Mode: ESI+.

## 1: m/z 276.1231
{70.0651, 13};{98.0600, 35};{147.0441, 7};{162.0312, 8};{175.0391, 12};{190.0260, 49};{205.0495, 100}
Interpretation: Ion formula C15H18NO4+; adduct and structure open. May be an in-source fragment. Confidence 1.00. tR 9.4 min.
Annotated peaks: 70.0651 C4H8N+; 98.0600 C5H8NO+ (loss of C10H10O3); 147.0441 C9H7O2+ (loss of C6H11NO2); 175.0391 C10H7O3+ (loss of C5H11NO); 190.0260 C10H6O4+•; 205.0495 C11H9O4+ (loss of C4H9N)

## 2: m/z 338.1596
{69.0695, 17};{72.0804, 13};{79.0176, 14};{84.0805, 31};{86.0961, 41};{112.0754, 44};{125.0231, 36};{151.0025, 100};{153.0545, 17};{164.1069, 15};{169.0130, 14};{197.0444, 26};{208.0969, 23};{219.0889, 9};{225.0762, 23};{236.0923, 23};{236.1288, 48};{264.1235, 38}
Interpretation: Ion C17H24NO6+, likely [M+H]+ of C17H23NO6; structure open. Confidence 0.92. tR 9.4 min.
Annotated peaks: 69.0695 C5H9+; 72.0804 C4H10N+; 79.0176 C5H3O+; 84.0805 C5H10N+; 86.0961 C5H12N+; 112.0754 C6H10NO+; 125.0231 C6H5O3+; 153.0545 C8H9O3+ (loss of C9H15NO3); 164.1069 C10H14NO+ (loss of C7H10O5); 169.0130 C7H5O5+ (loss of C10H19NO); 197.0444 C9H9O5+ (loss of C8H15NO); 208.0969 C11H14NO3+ (loss of C6H10O3); 225.0762 C11H13O5+ (loss of C6H11NO); 264.1235 C14H18NO4+ (loss of C3H6O2)

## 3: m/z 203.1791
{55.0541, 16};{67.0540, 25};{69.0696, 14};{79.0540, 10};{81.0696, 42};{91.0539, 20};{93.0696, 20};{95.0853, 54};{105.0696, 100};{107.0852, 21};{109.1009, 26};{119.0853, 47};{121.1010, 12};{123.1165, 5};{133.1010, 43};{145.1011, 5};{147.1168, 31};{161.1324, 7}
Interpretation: Ion formula C15H23+; adduct and structure open. Confidence 1.00. tR 9.1 min.
Annotated peaks: 55.0541 C4H7+ (loss of C11H16); 67.0540 C5H7+ (loss of C10H16); 69.0696 C5H9+ (loss of C10H14); 79.0540 C6H7+ (loss of C9H16); 81.0696 C6H9+ (loss of C9H14); 91.0539 C7H7+ (loss of C8H16); 93.0696 C7H9+ (loss of C8H14); 95.0853 C7H11+ (loss of C8H12); 105.0696 C8H9+ (loss of C7H14); 107.0852 C8H11+ (loss of C7H12); 109.1009 C8H13+ (loss of C7H10); 119.0853 C9H11+ (loss of C6H12); 121.1010 C9H13+ (loss of C6H10); 123.1165 C9H15+ (loss of C6H8); 133.1010 C10H13+ (loss of C5H10); 145.1011 C11H13+ (loss of C4H10); 147.1168 C11H15+ (loss of C4H8); 161.1324 C12H17+ (loss of C3H6)

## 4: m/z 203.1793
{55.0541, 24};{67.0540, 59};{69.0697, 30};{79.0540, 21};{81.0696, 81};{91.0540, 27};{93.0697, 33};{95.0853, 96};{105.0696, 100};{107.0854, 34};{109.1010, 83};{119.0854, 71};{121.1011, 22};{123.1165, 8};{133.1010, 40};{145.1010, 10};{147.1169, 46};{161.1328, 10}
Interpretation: Ion formula C15H23+; adduct and structure open. Confidence 1.00. tR 9.5 min.
Annotated peaks: 55.0541 C4H7+ (loss of C11H16); 67.0540 C5H7+ (loss of C10H16); 69.0697 C5H9+ (loss of C10H14); 79.0540 C6H7+ (loss of C9H16); 81.0696 C6H9+ (loss of C9H14); 91.0540 C7H7+ (loss of C8H16); 93.0697 C7H9+ (loss of C8H14); 95.0853 C7H11+ (loss of C8H12); 105.0696 C8H9+ (loss of C7H14); 107.0854 C8H11+ (loss of C7H12); 109.1010 C8H13+ (loss of C7H10); 119.0854 C9H11+ (loss of C6H12); 121.1011 C9H13+ (loss of C6H10); 123.1165 C9H15+ (loss of C6H8); 133.1010 C10H13+ (loss of C5H10); 145.1010 C11H13+ (loss of C4H10); 147.1169 C11H15+ (loss of C4H8); 161.1328 C12H17+ (loss of C3H6)

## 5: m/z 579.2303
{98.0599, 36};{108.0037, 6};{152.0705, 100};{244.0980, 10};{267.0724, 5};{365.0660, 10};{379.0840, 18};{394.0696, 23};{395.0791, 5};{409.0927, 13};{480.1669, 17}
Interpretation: Best formula C33H33F3N2O2S as [M+H]+; not identified further. tR 9.1 min.
Annotated peaks: 98.0599 C5H8NO+; 152.0705 C8H10NO2+; 244.0980 C9H17F3NOS+; 394.0696 C22H14F2NO2S+ (loss of C11H20FN); 409.0927 C23H17F2NO2S+•

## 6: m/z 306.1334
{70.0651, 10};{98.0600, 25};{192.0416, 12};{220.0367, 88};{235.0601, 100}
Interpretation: Ion formula C16H20NO5+; adduct and structure open. Confidence 1.00. tR 9.1 min.
Annotated peaks: 70.0651 C4H8N+; 98.0600 C5H8NO+; 192.0416 C10H8O4+•; 220.0367 C11H8O5+•; 235.0601 C12H11O5+ (loss of C4H9N)

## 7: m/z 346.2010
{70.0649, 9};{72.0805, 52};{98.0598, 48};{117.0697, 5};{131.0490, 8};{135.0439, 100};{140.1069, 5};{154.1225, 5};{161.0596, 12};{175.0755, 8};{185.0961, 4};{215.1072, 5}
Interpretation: Ion formula C20H28NO4+; adduct and structure open. Likely class: Benzodioxoles. Confidence 1.00. tR 9.6 min.
Annotated peaks: 70.0649 C4H8N+; 72.0805 C4H10N+; 98.0598 C5H8NO+; 117.0697 C9H9+; 131.0490 C9H7O+; 135.0439 C8H7O2+; 140.1069 C8H14NO+; 154.1225 C9H16NO+ (loss of C11H12O3); 161.0596 C10H9O2+ (loss of C10H19NO2); 175.0755 C11H11O2+ (loss of C9H17NO2); 185.0961 C13H13O+ (loss of C7H15NO3); 215.1072 C14H15O2+ (loss of C6H13NO2)

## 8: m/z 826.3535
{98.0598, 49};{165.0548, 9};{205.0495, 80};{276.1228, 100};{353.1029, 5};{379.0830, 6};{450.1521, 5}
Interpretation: No annotation. tR 9.1 min.

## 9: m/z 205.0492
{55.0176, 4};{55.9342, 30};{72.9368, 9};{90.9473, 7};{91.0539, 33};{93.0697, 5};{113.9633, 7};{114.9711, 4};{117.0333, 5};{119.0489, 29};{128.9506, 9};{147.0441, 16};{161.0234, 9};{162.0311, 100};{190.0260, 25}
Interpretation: Ion formula C11H9O4+; adduct and structure open. Confidence 1.00. tR 9.1 min.
Annotated peaks: 55.0176 C3H3O+ (loss of C8H6O3); 91.0539 C7H7+ (loss of C4H2O4); 117.0333 C8H5O+ (loss of C3H4O3); 119.0489 C8H7O+ (loss of C3H2O3); 147.0441 C9H7O2+ (loss of C2H2O2); 161.0234 C9H5O3+ (loss of C2H4O); 162.0311 C9H6O3+•; 190.0260 C10H6O4+•

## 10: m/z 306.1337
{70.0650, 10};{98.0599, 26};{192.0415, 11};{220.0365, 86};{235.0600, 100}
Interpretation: Ion formula C16H20NO5+; adduct and structure open. Confidence 1.00. tR 9.2 min.
Annotated peaks: 70.0650 C4H8N+; 98.0599 C5H8NO+; 192.0415 C10H8O4+•; 220.0365 C11H8O5+•; 235.0600 C12H11O5+ (loss of C4H9N)

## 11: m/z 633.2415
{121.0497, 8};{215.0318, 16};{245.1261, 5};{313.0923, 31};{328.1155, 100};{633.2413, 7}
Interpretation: Ion C32H38N2NaO10+, likely [2M+Na]+ of C16H19NO5; structure open. Another ion of the same compound would help confirm this. Confidence 0.91. tR 9.6 min.
Annotated peaks: 121.0497 C4H9O4+; 215.0318 C10H8NaO4+; 245.1261 C12H18N2NaO2+; 313.0923 C14H17O8+; 328.1155 C16H19NNaO5+; 633.2413 C32H38N2NaO10+ precursor

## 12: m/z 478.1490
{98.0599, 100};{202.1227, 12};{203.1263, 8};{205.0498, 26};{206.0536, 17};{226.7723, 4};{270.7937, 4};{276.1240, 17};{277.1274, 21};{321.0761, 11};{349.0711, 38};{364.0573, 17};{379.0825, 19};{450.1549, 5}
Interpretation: No confident match or formula. tR 9.3 min.

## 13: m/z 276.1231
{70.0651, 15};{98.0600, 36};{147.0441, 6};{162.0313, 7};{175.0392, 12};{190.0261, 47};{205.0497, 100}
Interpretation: Ion formula C15H18NO4+; adduct and structure open. Confidence 1.00. tR 9.5 min.
Annotated peaks: 70.0651 C4H8N+; 98.0600 C5H8NO+ (loss of C10H10O3); 147.0441 C9H7O2+ (loss of C6H11NO2); 175.0392 C10H7O3+ (loss of C5H11NO); 190.0261 C10H6O4+•; 205.0497 C11H9O4+ (loss of C4H9N)

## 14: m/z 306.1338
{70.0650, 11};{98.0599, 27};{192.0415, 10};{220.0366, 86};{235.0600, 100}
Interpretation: Ion formula C16H20NO5+; adduct and structure open. Confidence 1.00. tR 9.7 min.
Annotated peaks: 70.0650 C4H8N+; 98.0599 C5H8NO+; 192.0415 C10H8O4+•; 220.0366 C11H8O5+•; 235.0600 C12H11O5+ (loss of C4H9N)

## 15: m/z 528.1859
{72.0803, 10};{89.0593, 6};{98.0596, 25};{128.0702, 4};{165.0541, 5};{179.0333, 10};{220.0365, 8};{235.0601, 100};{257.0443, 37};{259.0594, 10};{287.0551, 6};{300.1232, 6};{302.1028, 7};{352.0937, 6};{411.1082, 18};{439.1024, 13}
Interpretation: Ion C27H30NO10+, likely [M+H]+ of C27H29NO10; structure open. Confidence 0.95. tR 9.6 min.
Annotated peaks: 72.0803 C4H10N+; 89.0593 C4H9O2+; 98.0596 C5H8NO+; 128.0702 C6H10NO2+; 165.0541 C9H9O3+; 179.0333 C9H7O4+; 235.0601 C12H11O5+; 257.0443 C14H9O5+; 259.0594 C14H11O5+; 287.0551 C15H11O6+; 300.1232 C17H18NO4+; 302.1028 C16H16NO5+; 411.1082 C22H19O8+ (loss of C5H11NO2); 439.1024 C23H19O9+ (loss of C4H11NO)

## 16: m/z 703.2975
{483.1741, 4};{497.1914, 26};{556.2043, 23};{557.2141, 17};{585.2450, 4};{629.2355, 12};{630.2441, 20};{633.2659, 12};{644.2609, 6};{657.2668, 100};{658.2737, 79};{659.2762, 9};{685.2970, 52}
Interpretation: No confident match or formula. tR 9.7 min.

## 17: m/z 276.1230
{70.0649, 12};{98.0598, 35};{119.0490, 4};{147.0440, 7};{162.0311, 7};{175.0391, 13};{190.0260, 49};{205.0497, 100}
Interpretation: Ion formula C15H18NO4+; adduct and structure open. Confidence 1.00. tR 9.2 min.
Annotated peaks: 70.0649 C4H8N+; 98.0598 C5H8NO+ (loss of C10H10O3); 119.0490 C8H7O+ (loss of C7H11NO3); 147.0440 C9H7O2+ (loss of C6H11NO2); 175.0391 C10H7O3+ (loss of C5H11NO); 190.0260 C10H6O4+•; 205.0497 C11H9O4+ (loss of C4H9N)

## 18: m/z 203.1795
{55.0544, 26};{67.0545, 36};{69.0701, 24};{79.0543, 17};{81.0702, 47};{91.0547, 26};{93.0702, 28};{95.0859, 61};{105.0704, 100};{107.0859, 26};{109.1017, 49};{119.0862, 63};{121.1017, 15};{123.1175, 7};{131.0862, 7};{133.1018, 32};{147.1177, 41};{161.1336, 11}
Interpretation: Ion formula C15H23+; adduct and structure open. Confidence 1.00. tR 9.5 min.
Annotated peaks: 55.0544 C4H7+ (loss of C11H16); 67.0545 C5H7+ (loss of C10H16); 69.0701 C5H9+ (loss of C10H14); 79.0543 C6H7+ (loss of C9H16); 81.0702 C6H9+ (loss of C9H14); 91.0547 C7H7+ (loss of C8H16); 93.0702 C7H9+ (loss of C8H14); 95.0859 C7H11+ (loss of C8H12); 105.0704 C8H9+ (loss of C7H14); 107.0859 C8H11+ (loss of C7H12); 109.1017 C8H13+ (loss of C7H10); 119.0862 C9H11+ (loss of C6H12); 121.1017 C9H13+ (loss of C6H10); 123.1175 C9H15+ (loss of C6H8); 131.0862 C10H11+ (loss of C5H12); 133.1018 C10H13+ (loss of C5H10)

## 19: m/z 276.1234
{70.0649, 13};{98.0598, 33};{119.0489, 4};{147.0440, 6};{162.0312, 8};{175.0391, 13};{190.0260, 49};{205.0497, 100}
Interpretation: Ion formula C15H18NO4+; adduct and structure open. Confidence 1.00. tR 9.2 min.
Annotated peaks: 70.0649 C4H8N+; 98.0598 C5H8NO+ (loss of C10H10O3); 119.0489 C8H7O+ (loss of C7H11NO3); 147.0440 C9H7O2+ (loss of C6H11NO2); 175.0391 C10H7O3+ (loss of C5H11NO); 190.0260 C10H6O4+•; 205.0497 C11H9O4+ (loss of C4H9N)

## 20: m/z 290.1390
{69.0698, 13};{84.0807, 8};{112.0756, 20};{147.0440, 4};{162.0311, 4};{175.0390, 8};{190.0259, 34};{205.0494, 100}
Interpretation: Ion formula C16H20NO4+; adduct and structure open. Confidence 1.00. tR 9.7 min.
Annotated peaks: 69.0698 C5H9+; 84.0807 C5H10N+; 112.0756 C6H10NO+ (loss of C10H10O3); 147.0440 C9H7O2+ (loss of C7H13NO2); 175.0390 C10H7O3+ (loss of C6H13NO); 190.0259 C10H6O4+•; 205.0494 C11H9O4+ (loss of C5H11N)

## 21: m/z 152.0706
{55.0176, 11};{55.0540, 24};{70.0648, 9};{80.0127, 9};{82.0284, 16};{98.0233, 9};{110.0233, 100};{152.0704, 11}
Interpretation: Ion formula C8H10NO2+; adduct and structure open. Confidence 1.00. tR 9.1 min.
Annotated peaks: 55.0176 C3H3O+ (loss of C5H7NO); 55.0540 C4H7+ (loss of C4H3NO2); 70.0648 C4H8N+ (loss of C4H2O2); 80.0127 C4H2NO+ (loss of C4H8O); 82.0284 C4H4NO+ (loss of C4H6O); 98.0233 C4H4NO2+ (loss of C4H6); 110.0233 C5H4NO2+ (loss of C3H6); 152.0704 C8H10NO2+ precursor

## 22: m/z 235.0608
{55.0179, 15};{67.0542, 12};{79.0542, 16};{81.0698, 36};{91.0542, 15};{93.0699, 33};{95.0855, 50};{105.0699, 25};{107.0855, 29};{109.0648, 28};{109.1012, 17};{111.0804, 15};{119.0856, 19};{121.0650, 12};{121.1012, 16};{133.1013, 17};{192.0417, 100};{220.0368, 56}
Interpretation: Ion C12H11O5+, likely [M+H]+ of C12H10O5; structure open. Confidence 0.96. tR 9.0 min.
Annotated peaks: 55.0179 C3H3O+ (loss of C9H8O4); 67.0542 C5H7+ (loss of C7H4O5); 79.0542 C6H7+ (loss of C6H4O5); 91.0542 C7H7+ (loss of C5H4O5); 105.0699 C8H9+ (loss of C4H2O5); 119.0856 C9H11+ (loss of C3O5); 121.0650 C8H9O+ (loss of C4H2O4); 192.0417 C10H8O4+•; 220.0368 C11H8O5+•

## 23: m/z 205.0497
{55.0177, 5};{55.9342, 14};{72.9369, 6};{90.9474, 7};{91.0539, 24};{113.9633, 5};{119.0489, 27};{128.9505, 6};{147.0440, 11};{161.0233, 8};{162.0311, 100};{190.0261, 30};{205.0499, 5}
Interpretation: Ion formula C11H9O4+; adduct and structure open. May be an in-source fragment. Confidence 1.00. May be an in-source fragment of scan 17. tR 9.2 min.
Annotated peaks: 55.0177 C3H3O+ (loss of C8H6O3); 91.0539 C7H7+ (loss of C4H2O4); 119.0489 C8H7O+ (loss of C3H2O3); 147.0440 C9H7O2+ (loss of C2H2O2); 161.0233 C9H5O3+ (loss of C2H4O); 162.0311 C9H6O3+•; 190.0261 C10H6O4+•; 205.0499 C11H9O4+ precursor

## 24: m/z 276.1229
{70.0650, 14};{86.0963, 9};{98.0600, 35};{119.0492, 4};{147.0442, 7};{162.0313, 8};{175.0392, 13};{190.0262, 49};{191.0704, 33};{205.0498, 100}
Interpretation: Ion formula C15H18NO4+; adduct and structure open. Confidence 1.00. tR 9.1 min.
Annotated peaks: 70.0650 C4H8N+; 86.0963 C5H12N+ (loss of C10H6O4); 98.0600 C5H8NO+ (loss of C10H10O3); 119.0492 C8H7O+ (loss of C7H11NO3); 147.0442 C9H7O2+ (loss of C6H11NO2); 175.0392 C10H7O3+ (loss of C5H11NO); 190.0262 C10H6O4+•; 191.0704 C11H11O3+ (loss of C4H7NO); 205.0498 C11H9O4+ (loss of C4H9N)

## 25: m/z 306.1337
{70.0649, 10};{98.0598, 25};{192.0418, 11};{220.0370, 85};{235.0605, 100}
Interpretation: Ion formula C16H20NO5+; adduct and structure open. Confidence 1.00. tR 9.3 min.
Annotated peaks: 70.0649 C4H8N+; 98.0598 C5H8NO+; 192.0418 C10H8O4+•; 220.0370 C11H8O5+•; 235.0605 C12H11O5+ (loss of C4H9N)

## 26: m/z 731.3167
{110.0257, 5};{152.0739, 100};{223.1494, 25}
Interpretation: Not annotated. tR 9.5 min.

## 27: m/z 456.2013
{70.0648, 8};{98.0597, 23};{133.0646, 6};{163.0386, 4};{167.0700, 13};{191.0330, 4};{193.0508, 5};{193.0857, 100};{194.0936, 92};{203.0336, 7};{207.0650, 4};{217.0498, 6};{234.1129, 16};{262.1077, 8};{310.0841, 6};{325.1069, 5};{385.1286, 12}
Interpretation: Ion formula C25H30NO7+; adduct and structure open. Confidence 0.91. tR 9.1 min.
Annotated peaks: 70.0648 C4H8N+; 98.0597 C5H8NO+; 133.0646 C9H9O+; 163.0386 C9H7O3+; 167.0700 C9H11O3+; 191.0330 C10H7O4+; 193.0857 C11H13O3+; 194.0936 C11H14O3+•; 203.0336 C11H7O4+; 207.0650 C11H11O4+; 217.0498 C12H9O4+; 234.1129 C13H16NO3+; 262.1077 C14H16NO4+ (loss of C11H14O3); 325.1069 C19H17O5+ (loss of C6H13NO2); 385.1286 C21H21O7+ (loss of C4H9N)

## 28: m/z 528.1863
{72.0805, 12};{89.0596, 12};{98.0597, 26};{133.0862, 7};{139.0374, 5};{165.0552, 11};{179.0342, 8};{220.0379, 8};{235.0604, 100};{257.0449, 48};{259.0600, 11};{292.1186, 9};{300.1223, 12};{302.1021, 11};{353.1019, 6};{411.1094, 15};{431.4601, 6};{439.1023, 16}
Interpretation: Ion C27H30NO10+, likely [M+H]+ of C27H29NO10; structure open. Confidence 0.94. tR 9.4 min.
Annotated peaks: 72.0805 C4H10N+; 89.0596 C4H9O2+; 98.0597 C5H8NO+; 133.0862 C6H13O3+; 165.0552 C9H9O3+; 179.0342 C9H7O4+; 235.0604 C12H11O5+; 257.0449 C14H9O5+; 259.0600 C14H11O5+; 300.1223 C17H18NO4+; 302.1021 C16H16NO5+; 353.1019 C20H17O6+ (loss of C7H13NO4); 411.1094 C25H17NO5+•; 439.1023 C23H19O9+ (loss of C4H11NO)

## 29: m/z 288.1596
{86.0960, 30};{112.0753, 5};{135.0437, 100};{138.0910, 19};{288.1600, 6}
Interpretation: Piperanine, C17H21NO3, [M+H]+, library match (level 2). SMILES O=C(C=CCCc1ccc2c(c1)OCO2)N1CCCCC1. tR 9.4 min.
Annotated peaks: 86.0960 C5H12N+; 112.0753 C6H10NO+ (loss of C11H12O2); 135.0437 C8H7O2+ methylenedioxybenzyl or methoxybenzoyl; 138.0910 C8H12NO+ (loss of C9H10O2); 288.1600 C17H22NO3+ precursor

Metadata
Organism or sample type: Piper
Mass spectrometer: Orbitrap ID-X
Preparation in this study: Leaf tissue extracted with ethanol/water (75:25); LC-HRMS on Orbitrap ID-X, dd-MS2 acquisition, 1 uL injection.
This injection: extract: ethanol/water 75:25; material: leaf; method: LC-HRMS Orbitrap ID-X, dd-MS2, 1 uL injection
Project: Piper Plants LC-HRMS Screening
